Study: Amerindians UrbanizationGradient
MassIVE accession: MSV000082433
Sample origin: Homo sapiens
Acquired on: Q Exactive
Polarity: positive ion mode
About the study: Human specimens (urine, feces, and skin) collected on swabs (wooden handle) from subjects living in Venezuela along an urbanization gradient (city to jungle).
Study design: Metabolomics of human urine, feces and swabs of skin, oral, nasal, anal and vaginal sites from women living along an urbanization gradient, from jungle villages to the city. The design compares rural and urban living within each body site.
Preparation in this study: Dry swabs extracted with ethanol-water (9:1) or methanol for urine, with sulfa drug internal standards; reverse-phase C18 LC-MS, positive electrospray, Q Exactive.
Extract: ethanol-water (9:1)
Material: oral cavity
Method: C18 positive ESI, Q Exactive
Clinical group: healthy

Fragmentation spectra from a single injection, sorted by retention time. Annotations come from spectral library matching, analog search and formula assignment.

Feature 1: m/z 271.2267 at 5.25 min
strong (>30%): 57.070 [C4H9+] 69.070 [C5H9+] 81.070 [C6H9+] 83.086 [C6H11+] 85.101 [C6H13+] 95.086 [C7H11+] 97.101 [C7H13+] 109.101 [C8H13+] 113.096 [C7H13O+] 217.196
Which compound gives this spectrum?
Level 3: related to FA 16:1, with +O (+15.9949 Da). Likely C16H30O3, observed as [M+H]+. The formula is firmer than the structure.

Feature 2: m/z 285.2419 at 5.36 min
strong (>30%): 57.070 [C4H9+] 69.070 [C5H9+] 71.086 [C5H11+] 81.070 [C6H9+] 83.086 [C6H11+] 85.101 [C6H13+] 95.086 [C7H11+] 97.101 [C7H13+] 109.101 [C8H13+] 243.288
What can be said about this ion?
Level 3: related to FA 14:1, with +C3H6O (+58.0419 Da). Likely C17H32O3, observed as [M+H]+. The formula is firmer than the structure.

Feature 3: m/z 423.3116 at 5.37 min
strong (>30%): 67.055 [C5H7+] 69.070 [C5H9+] 81.070 [C6H9+] 95.086 [C7H11+] 97.065 [C6H9O+] 109.101 [C8H13+] 121.101 125.060 [C7H9O2+] 143.070 [C7H11O3+] 263.237 [C18H31O+]
What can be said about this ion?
C25H43O5+; most likely C25H42O5 as [M+H]+. No structure assigned. (p = 0.80)

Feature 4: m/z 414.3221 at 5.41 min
strong (>30%): 71.086 [C5H11+] 85.101 [C6H13+] 89.060 121.065 [C8H9O+] 133.086 165.091 [C10H13O2+] 271.154 [C14H23O5+]
medium (5-30%): 57.070 [C4H9+] 95.086 209.117 [C12H17O3+]
Identity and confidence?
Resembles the [M+NH4]+ spectrum of MG 18:3 (m/z 370.2952); the precursor differs by +C2H4O. That gives C23H40O5 ([M+NH4]+). The scaffold is a hypothesis.

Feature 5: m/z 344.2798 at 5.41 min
strong (>30%): 60.045 [C2H6NO+] 106.050 [C3H8NO3+]
medium (5-30%): 57.070 [C4H9+] 69.070 [C5H9+] 71.086 [C5H11+] 81.070 [C6H9+] 83.086 [C6H11+] 88.040 [C3H6NO2+] 95.086 [C7H11+] 109.101 [C8H13+]
Annotation?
Level 2: Ser-C16:0 | C19H37NO4 | [M+H]+ | CCCCCCCCCCCCCCCC(=O)NC(CO)C(=O)O Chain, branch and double-bond positions are not determined.

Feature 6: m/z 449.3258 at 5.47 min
strong (>30%): 57.070 [C4H9+] 69.070 [C5H9+] 71.086 [C5H11+] 81.070 [C6H9+] 95.086 [C7H11+] 107.086 [C8H11+] 109.101 [C8H13+] 121.101 135.117 [C10H15+] 385.311 [C26H41O2+ loss of CH2O2 + H2O]
What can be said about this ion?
Best ion formula, uncertain: C27H45O5+. (p = 0.81)

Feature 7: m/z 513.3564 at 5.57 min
strong (>30%): 81.070 [C6H9+] 93.070 [C7H9+] 95.049 [C6H7O+] 95.086 [C7H11+] 109.101 [C8H13+] 121.101 135.117 [C10H15+] 183.102 [C10H15O3+] 191.180 [C14H23+] 513.359 [precursor]
Which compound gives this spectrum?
C32H49O5+ fits the precursor and fragments; [M+H]+ of C32H48O5. Structure not assigned.

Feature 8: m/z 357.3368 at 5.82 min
strong (>30%): 57.070 [C4H9+] 69.070 [C5H9+] 71.086 [C5H11+] 81.070 [C6H9+] 83.086 [C6H11+] 85.101 [C6H13+] 95.086 [C7H11+] 97.101 [C7H13+] 121.101 135.117 [C10H15+]
Best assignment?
C22H45O3+; most likely C22H44O3 as [M+H]+. No structure assigned. (p = 0.99)

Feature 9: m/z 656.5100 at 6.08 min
strong (>30%): 57.070 [C4H9+] 81.070 [C6H9+] 93.070 [C7H9+] 95.049 [C6H7O+] 95.086 [C7H11+] 97.101 [C7H13+] 107.086 [C8H11+] 109.101 [C8H13+] 125.096 313.273 [C19H37O3+]
Best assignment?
C37H70NO8+; most likely C37H66O8 as [M+NH4]+. No structure assigned. Likely class: Fatty Acyls. (p = 0.95)

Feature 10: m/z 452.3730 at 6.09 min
strong (>30%): 111.044 [C6H7O2+] 133.101 161.096 [C11H13O+] 179.107 [C11H15O2+]
medium (5-30%): 81.070 [C6H9+] 93.070 [C7H9+] 95.086 [C7H11+] 97.029 [C5H5O2+] 107.086 [C8H11+] 135.117 [C10H15+]
What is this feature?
Best ion formula, uncertain: C27H50NO4+. (p = 0.59)

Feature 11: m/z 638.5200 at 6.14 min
strong (>30%): 199.169 [C12H23O2+]
medium (5-30%): 71.086 [C5H11+] 81.070 [C6H9+] 85.101 [C6H13+] 89.060 93.070 [C7H9+] 95.086 [C7H11+] 111.081 [C7H11O+] 149.096 [C10H13O+] 153.091 [C9H13O2+]
Best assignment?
C34H72NO9+; most likely C34H68O9 as [M+NH4]+. No structure assigned. (p = 0.99).
Structure candidates for C34H68O9 [M+NH4]+, most likely first: CCCCCCCCCCOCCOCCOCCOCCOCCOCCOCCOC(=O)CCCCCCCCC 49% | other 51%

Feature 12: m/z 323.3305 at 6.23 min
strong (>30%): 71.050 [C4H7O+] 323.331 [precursor]
medium (5-30%): 57.070 [C4H9+] 67.055 [C5H7+] 69.070 [C5H9+] 71.086 [C5H11+] 81.070 [C6H9+] 87.044 95.086 [C7H11+] 97.102 [C7H13+]
Best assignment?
Ion formula C22H43O+; adduct and structure open. (p = 0.99)

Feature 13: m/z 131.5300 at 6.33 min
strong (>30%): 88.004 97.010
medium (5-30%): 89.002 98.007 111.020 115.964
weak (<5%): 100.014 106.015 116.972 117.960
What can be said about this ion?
Unknown.

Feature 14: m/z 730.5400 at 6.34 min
strong (>30%): 83.086 [C6H11+] 87.044 [C4H7O2+] 97.101 [C7H13+] 125.096 175.097 [C8H15O4+] 184.074 [C5H15NO4P+] 189.112 [C9H17O4+] 213.112 [C11H17O4+] 227.128 [C12H19O4+] 383.208
What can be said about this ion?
phosphatidylcholine; PC 32:2; C40H76NO8P; [M+H]+.

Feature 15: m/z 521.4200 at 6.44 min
strong (>30%): 149.096 [C10H13O+] 209.118 [C12H17O3+]
medium (5-30%): 81.070 [C6H9+] 95.086 [C7H11+] 109.101 [C8H13+] 121.101 125.060 [C7H9O2+] 163.112 [C11H15O+] 191.107 [C12H15O2+] 521.420 [precursor]
Best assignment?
Level 4: C32H57O5+.

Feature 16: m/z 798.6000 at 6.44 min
strong (>30%): 81.070 [C6H9+] 83.086 [C6H11+] 95.086 [C7H11+] 109.101 [C8H13+] 125.096 149.096 [C10H13O+] 184.074 [C5H15NO4P+] 227.128 [C12H19O4+] 263.200 [C17H27O2+] 281.211 [C17H29O3+]
Which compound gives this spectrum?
Best ion formula, uncertain: C45H85NO8P+. (p = 0.53)

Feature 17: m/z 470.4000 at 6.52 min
strong (>30%): 71.086 [C5H11+] 95.086 [C7H11+] 411.363 [C29H47O+ loss of C2H5NO] 429.374 [C29H49O2+ loss of C2H3N]
medium (5-30%): 57.070 [C4H9+] 69.070 [C5H9+] 83.086 [C6H11+] 97.101 [C7H13+] 109.101 [C8H13+] 175.112 [C12H15O+]
Annotation?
Ion formula C31H52NO2+; adduct and structure open. This ion alone may not settle the call. (p = 0.93)

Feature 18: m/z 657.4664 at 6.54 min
strong (>30%): 401.231 [C22H34NaO5+]
medium (5-30%): 57.070 [C4H9+] 81.070 [C6H9+] 95.086 [C7H11+] 97.101 [C7H13+] 291.160 [C17H23O4+] 402.233 411.363 [C29H47O+] 412.366 657.470 [precursor]
What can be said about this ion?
C38H66NaO7+; most likely C38H66O7 as [M+Na]+. No structure assigned. (p = 0.92)

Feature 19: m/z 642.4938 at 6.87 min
strong (>30%): 97.101 [C7H13+] 125.096 189.112 [C9H17O4+] 369.228 [C20H33O6+]
medium (5-30%): 57.070 [C4H9+] 81.070 [C6H9+] 95.086 [C7H11+] 107.086 [C8H11+] 153.091 [C9H13O2+] 625.469 [C36H65O8+ loss of NH3]
What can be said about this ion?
Best ion formula, uncertain: C36H68NO8+. This ion alone may not settle the call. (p = 0.80)

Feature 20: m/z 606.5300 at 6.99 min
strong (>30%): 255.232 [C16H31O2+]
medium (5-30%): 59.050 [C3H7O+] 71.086 [C5H11+] 81.070 [C6H9+] 87.044 [C4H7O2+] 89.060 95.086 [C7H11+] 109.101 [C8H13+] 133.102 283.263 [C18H35O2+]
Annotation?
C34H72NO7+; most likely C34H68O7 as [M+NH4]+. No structure assigned. (p = 0.90).
Structure candidates for C34H68O7 [M+NH4]+, most likely first: CCCCCCCCCCCCCC(=O)OCCOCCOCCOCCOCCOCCCCCCCCCC (in silico) 9% | CCCCCCCCCCCCCCCC(=O)OCCOCCOCCOCCOCCOCCCCCCCC 5% | other 86%

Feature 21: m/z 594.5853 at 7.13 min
strong (>30%): 236.238 [C16H30N+] 264.269 [C18H34N+]
medium (5-30%): 252.269 [C17H34N+] 265.272 282.279 [C18H36NO+] 292.300 [C20H38N+] 310.309 311.313 576.571 [C38H74NO2+ loss of H2O]
weak (<5%): 82.065 [C5H8N+]
What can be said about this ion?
ceramide; Cer 38:1;O2; C38H75NO3; [M+H]+.

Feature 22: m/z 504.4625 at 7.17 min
strong (>30%): 103.075 [C5H11O2+]
medium (5-30%): 59.050 [C3H7O+] 71.086 [C5H11+] 87.044 [C4H7O2+]
weak (<5%): 57.070 89.060 107.070 119.071 219.196
Identity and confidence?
Precursor ion composition C29H62NO5+; no structure assigned.

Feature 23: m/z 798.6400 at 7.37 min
strong (>30%): 57.070 [C4H9+] 67.055 [C5H7+] 81.070 [C6H9+] 95.086 [C7H11+] 97.101 [C7H13+] 125.096 184.074 [C5H15NO4P+] 227.128 [C12H19O4+] 483.371 507.367
What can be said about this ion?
Level 3: PC O-38:3 | C46H88NO7P | [M+H]+.

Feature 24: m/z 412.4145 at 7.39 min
strong (>30%): 57.070 [C4H9+] 69.070 [C5H9+] 71.086 [C5H11+] 81.070 [C6H9+] 83.086 [C6H11+] 85.101 [C6H13+] 95.086 [C7H11+] 97.101 [C7H13+] 394.408 412.413 [precursor]
What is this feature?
Best ion formula, uncertain: C26H54NO2+. (p = 0.81)

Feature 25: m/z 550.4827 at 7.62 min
strong (>30%): 99.044 [C5H7O2+] 105.070 [C8H9+] 133.101 147.117 [C11H15+] 175.112 [C12H15O+] 193.123 [C12H17O2+]
medium (5-30%): 55.055 [C4H7+] 101.060 [C5H9O2+] 119.086 [C9H11+] 157.101 [C12H13+]
Best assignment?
Formula only (level 4): ion C34H64NO4+; adduct uncertain.

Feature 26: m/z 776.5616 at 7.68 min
strong (>30%): 184.074 [C5H15NO4P+]
medium (5-30%): 81.070 [C6H9+] 86.097 [C5H12N+] 125.000 [C2H6O4P+] 185.077 385.274 [C25H37O3+]
weak (<5%): 67.055 [C5H7+] 79.055 [C6H7+] 93.070 [C7H9+] 95.086 [C7H11+]
What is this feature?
Best ion formula, uncertain: C45H79NO7P+.
